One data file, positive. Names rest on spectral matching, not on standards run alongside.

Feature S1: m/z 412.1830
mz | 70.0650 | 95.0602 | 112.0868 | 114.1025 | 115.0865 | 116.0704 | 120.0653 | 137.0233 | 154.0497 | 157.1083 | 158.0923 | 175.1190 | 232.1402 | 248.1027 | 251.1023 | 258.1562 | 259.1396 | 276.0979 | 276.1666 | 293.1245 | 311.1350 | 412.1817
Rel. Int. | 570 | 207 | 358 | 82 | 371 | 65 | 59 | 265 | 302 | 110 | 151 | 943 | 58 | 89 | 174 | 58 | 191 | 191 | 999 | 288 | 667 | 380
C17H26N5O7+; most likely C17H25N5O7 as [M+H]+. No structure assigned. Class: Carboxylic acids and derivatives. (p = 0.95). RT 2.4 min.
Candidates for C17H25N5O7 [M+H]+, with the chance of each: Benarthin, CC(O)C(NC(=O)C(CCCNC(=N)N)NC(=O)c1cccc(O)c1O)C(=O)O, p=47%; something else, p=53%
Annotated peaks: 412.1817 C17H26N5O7+ (precursor); 311.1350 C13H19N4O5+; 293.1245 C13H17N4O4+; 276.1666 C10H22N5O4+; 276.0979 C13H14N3O4+; 259.1396 C10H19N4O4+; 258.1562 C10H20N5O3+; 251.1023 C12H15N2O4+; 248.1027 C12H14N3O3+; 232.1402 C8H18N5O3+; 175.1190 C6H15N4O2+; 158.0923 C6H12N3O2+; 157.1083 C6H13N4O+; 154.0497 C7H8NO3+; 137.0233 C7H5O3+; 120.0653 C4H10NO3+; 116.0704 C5H10NO2+; 115.0865 C5H11N2O+; 114.1025 C5H12N3+; 112.0868 C5H10N3+; 95.0602 C5H7N2+; 70.0650 C4H8N+

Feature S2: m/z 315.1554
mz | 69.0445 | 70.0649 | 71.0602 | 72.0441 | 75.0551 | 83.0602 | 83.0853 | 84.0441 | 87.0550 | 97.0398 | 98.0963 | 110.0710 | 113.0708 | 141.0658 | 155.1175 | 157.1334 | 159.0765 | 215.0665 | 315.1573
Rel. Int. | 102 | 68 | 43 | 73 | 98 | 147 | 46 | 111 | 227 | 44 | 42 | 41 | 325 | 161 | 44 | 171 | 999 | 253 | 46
Ion formula C14H23N2O6+; adduct and structure open. (p = 0.97). RT 2.4 min.
Annotated peaks: 315.1573 C14H23N2O6+ (precursor); 215.0665 C8H11N2O5+; 159.0765 C6H11N2O3+; 157.1334 C8H17N2O+; 155.1175 C8H15N2O+; 141.0658 C6H9N2O2+; 113.0708 C5H9N2O+; 98.0963 C6H12N+; 97.0398 C4H5N2O+; 87.0550 C3H7N2O+; 84.0441 C4H6NO+; 83.0853 C6H11+; 83.0602 C4H7N2+; 75.0551 C2H7N2O+; 72.0441 C3H6NO+; 71.0602 C3H7N2+; 70.0649 C4H8N+; 69.0445 C3H5N2+

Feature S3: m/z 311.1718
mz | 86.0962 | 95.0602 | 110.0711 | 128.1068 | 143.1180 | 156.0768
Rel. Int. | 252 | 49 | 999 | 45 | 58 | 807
C14H23N4O4+; most likely C14H22N4O4 as [M+H]+. No structure assigned. (p = 0.99). RT 2.3 min.
Annotated peaks: 156.0768 C6H10N3O2+; 143.1180 C7H15N2O+; 128.1068 C7H14NO+; 110.0711 C5H8N3+; 95.0602 C5H7N2+; 86.0962 C5H12N+

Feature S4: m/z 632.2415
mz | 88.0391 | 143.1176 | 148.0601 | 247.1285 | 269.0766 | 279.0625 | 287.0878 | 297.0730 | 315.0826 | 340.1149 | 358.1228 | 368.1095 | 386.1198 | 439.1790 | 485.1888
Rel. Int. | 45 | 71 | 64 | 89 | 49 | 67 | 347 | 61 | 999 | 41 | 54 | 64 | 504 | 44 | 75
No annotation. RT 2.3 min.

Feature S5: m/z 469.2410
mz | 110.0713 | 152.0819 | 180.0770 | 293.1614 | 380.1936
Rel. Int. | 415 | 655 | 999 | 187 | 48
C20H33N6O7+; most likely C20H32N6O7 as [M+H]+. No structure assigned. Class: Polypeptides. (p = 0.99). RT 2.3 min.
Candidates for C20H32N6O7 [M+H]+, with the chance of each: CC(=O)NC(Cc1cnc[nH]1)C(=O)NC(CC(C)C)C(=O)NC(CO)C(=O)NC(C)C(=O)O (in silico), p=12%; something else, p=88%
Annotated peaks: 380.1936 C17H26N5O5+; 293.1614 C14H21N4O3+; 180.0770 C8H10N3O2+; 152.0819 C7H10N3O+; 110.0713 C5H8N3+

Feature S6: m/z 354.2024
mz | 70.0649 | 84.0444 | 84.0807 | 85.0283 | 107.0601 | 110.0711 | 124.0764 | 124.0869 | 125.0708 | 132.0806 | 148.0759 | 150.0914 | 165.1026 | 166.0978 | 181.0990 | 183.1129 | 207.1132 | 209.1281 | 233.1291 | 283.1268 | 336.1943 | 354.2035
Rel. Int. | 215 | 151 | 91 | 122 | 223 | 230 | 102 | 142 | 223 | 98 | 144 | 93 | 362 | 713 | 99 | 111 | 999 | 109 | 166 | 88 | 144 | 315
C17H28N3O5+; most likely C17H27N3O5 as [M+H]+. No structure assigned. (p = 0.75). RT 2.3 min.
Annotated peaks: 354.2035 C17H28N3O5+ (precursor); 233.1291 C13H17N2O2+; 209.1281 C11H17N2O2+; 207.1132 C11H15N2O2+; 183.1129 C9H15N2O2+; 166.0978 C8H12N3O+; 165.1026 C9H13N2O+; 150.0914 C9H12NO+; 148.0759 C9H10NO+; 132.0806 C9H10N+; 125.0708 C6H9N2O+; 124.0869 C6H10N3+; 124.0764 C7H10NO+; 110.0711 C5H8N3+; 107.0601 C6H7N2+; 85.0283 C4H5O2+; 84.0807 C5H10N+; 84.0444 C4H6NO+; 70.0649 C4H8N+

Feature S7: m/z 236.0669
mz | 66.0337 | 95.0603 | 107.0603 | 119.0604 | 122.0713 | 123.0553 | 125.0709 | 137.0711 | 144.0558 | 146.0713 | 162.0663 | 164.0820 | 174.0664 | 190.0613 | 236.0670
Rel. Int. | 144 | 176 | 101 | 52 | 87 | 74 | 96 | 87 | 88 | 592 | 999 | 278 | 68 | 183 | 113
C10H10N3O4+; most likely C10H9N3O4 as [M+H]+. No structure assigned. (p = 0.98). RT 2.2 min.
Annotated peaks: 236.0670 C10H10N3O4+ (precursor); 190.0613 C9H8N3O2+; 174.0664 C9H8N3O+; 164.0820 C8H10N3O+; 162.0663 C8H8N3O+; 146.0713 C8H8N3+; 144.0558 C8H6N3+; 137.0711 C7H9N2O+; 123.0553 C6H7N2O+; 122.0713 C6H8N3+; 119.0604 C7H7N2+; 107.0603 C6H7N2+; 95.0603 C5H7N2+; 66.0337 C4H4N+

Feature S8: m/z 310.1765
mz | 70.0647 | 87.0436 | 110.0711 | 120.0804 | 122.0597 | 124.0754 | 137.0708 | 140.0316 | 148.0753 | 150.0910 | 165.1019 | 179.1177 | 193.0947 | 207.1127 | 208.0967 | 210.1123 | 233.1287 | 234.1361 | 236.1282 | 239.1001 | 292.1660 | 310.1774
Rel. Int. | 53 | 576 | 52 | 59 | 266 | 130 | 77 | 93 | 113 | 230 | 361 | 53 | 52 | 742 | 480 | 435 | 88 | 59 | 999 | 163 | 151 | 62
C15H24N3O4+; most likely C15H23N3O4 as [M+H]+. No structure assigned. (p = 0.80). RT 2.2 min.
Annotated peaks: 310.1774 C15H24N3O4+ (precursor); 292.1660 C15H22N3O3+; 236.1282 C13H18NO3+; 233.1287 C13H17N2O2+; 210.1123 C11H16NO3+; 208.0967 C11H14NO3+; 207.1127 C11H15N2O2+; 179.1177 C10H15N2O+; 165.1019 C9H13N2O+; 150.0910 C9H12NO+; 148.0753 C9H10NO+; 137.0708 C7H9N2O+; 124.0754 C7H10NO+; 122.0597 C7H8NO+; 120.0804 C8H10N+; 110.0711 C5H8N3+; 87.0436 C4H7O2+; 70.0647 C4H8N+

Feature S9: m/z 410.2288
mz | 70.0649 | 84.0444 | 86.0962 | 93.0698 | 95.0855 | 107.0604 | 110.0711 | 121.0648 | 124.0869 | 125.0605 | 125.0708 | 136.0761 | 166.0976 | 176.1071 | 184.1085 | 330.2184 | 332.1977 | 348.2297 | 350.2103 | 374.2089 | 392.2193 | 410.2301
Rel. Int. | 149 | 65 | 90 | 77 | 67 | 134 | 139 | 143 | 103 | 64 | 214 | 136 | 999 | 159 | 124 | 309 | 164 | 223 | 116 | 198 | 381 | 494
Formula only (level 4): C20H31N3O6, [M+H]+. RT 2.4 min.
Annotated peaks: 410.2301 C20H32N3O6+ (precursor); 392.2193 C20H30N3O5+; 330.2184 C19H28N3O2+; 184.1085 C8H14N3O2+; 176.1071 C11H14NO+; 166.0976 C8H12N3O+; 136.0761 C8H10NO+; 125.0708 C6H9N2O+; 125.0605 C7H9O2+; 124.0869 C6H10N3+; 121.0648 C8H9O+; 110.0711 C5H8N3+; 107.0604 C6H7N2+; 95.0855 C7H11+; 93.0698 C7H9+; 86.0962 C5H12N+; 84.0444 C4H6NO+; 70.0649 C4H8N+

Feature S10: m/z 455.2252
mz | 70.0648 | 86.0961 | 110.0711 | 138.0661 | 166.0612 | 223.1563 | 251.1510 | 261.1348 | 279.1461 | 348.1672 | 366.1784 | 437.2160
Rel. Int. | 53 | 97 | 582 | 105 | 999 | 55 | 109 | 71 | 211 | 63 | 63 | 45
C19H31N6O7+; most likely C19H30N6O7 as [M+H]+. No structure assigned. Class: Polypeptides. (p = 0.98). RT 2.2 min.
Annotated peaks: 348.1672 C16H22N5O4+; 279.1461 C15H21NO4+•; 261.1348 C13H17N4O2+; 251.1510 C12H19N4O2+; 166.0612 C7H8N3O2+; 138.0661 C6H8N3O+; 110.0711 C5H8N3+; 86.0961 C5H12N+; 70.0648 C4H8N+

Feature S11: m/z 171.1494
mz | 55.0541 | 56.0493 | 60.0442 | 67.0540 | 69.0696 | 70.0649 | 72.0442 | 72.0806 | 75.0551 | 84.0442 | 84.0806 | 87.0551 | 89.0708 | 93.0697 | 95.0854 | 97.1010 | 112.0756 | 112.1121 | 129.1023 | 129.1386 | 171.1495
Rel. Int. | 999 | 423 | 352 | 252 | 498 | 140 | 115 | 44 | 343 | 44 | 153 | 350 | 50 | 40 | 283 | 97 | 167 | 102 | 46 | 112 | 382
C9H19N2O+; most likely C9H18N2O as [M+H]+. No structure assigned. (p = 0.92). RT 2.2 min.
Annotated peaks: 171.1495 C9H19N2O+ (precursor); 129.1386 C7H17N2+; 129.1023 C6H13N2O+; 112.1121 C7H14N+; 112.0756 C6H10NO+; 97.1010 C7H13+; 95.0854 C7H11+; 93.0697 C7H9+; 89.0708 C3H9N2O+; 87.0551 C3H7N2O+; 84.0806 C5H10N+; 84.0442 C4H6NO+; 75.0551 C2H7N2O+; 72.0806 C4H10N+; 72.0442 C3H6NO+; 70.0649 C4H8N+; 69.0696 C5H9+; 67.0540 C5H7+; 60.0442 C2H6NO+; 56.0493 C3H6N+; 55.0541 C4H7+

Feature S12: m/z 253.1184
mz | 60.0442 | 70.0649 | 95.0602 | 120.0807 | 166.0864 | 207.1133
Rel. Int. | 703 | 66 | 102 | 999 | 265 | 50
C12H16N2O4, [M+H]+: Ser-phe or an isomer (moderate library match). NC(CO)C(=O)NC(Cc1ccccc1)C(=O)O. Belongs to Organic acids and derivatives / Carboxylic acids and derivatives. RT 2.4 min.
Annotated peaks: 207.1133 C11H15N2O2+; 166.0864 C9H12NO2+; 120.0807 C8H10N+; 70.0649 C4H8N+; 60.0442 C2H6NO+

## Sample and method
Species: Amycolatopsis japonicum
Acquired on: Orbitrap ID-X
Preparation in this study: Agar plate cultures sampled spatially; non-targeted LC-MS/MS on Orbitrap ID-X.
Run details: setting: agar plate
Data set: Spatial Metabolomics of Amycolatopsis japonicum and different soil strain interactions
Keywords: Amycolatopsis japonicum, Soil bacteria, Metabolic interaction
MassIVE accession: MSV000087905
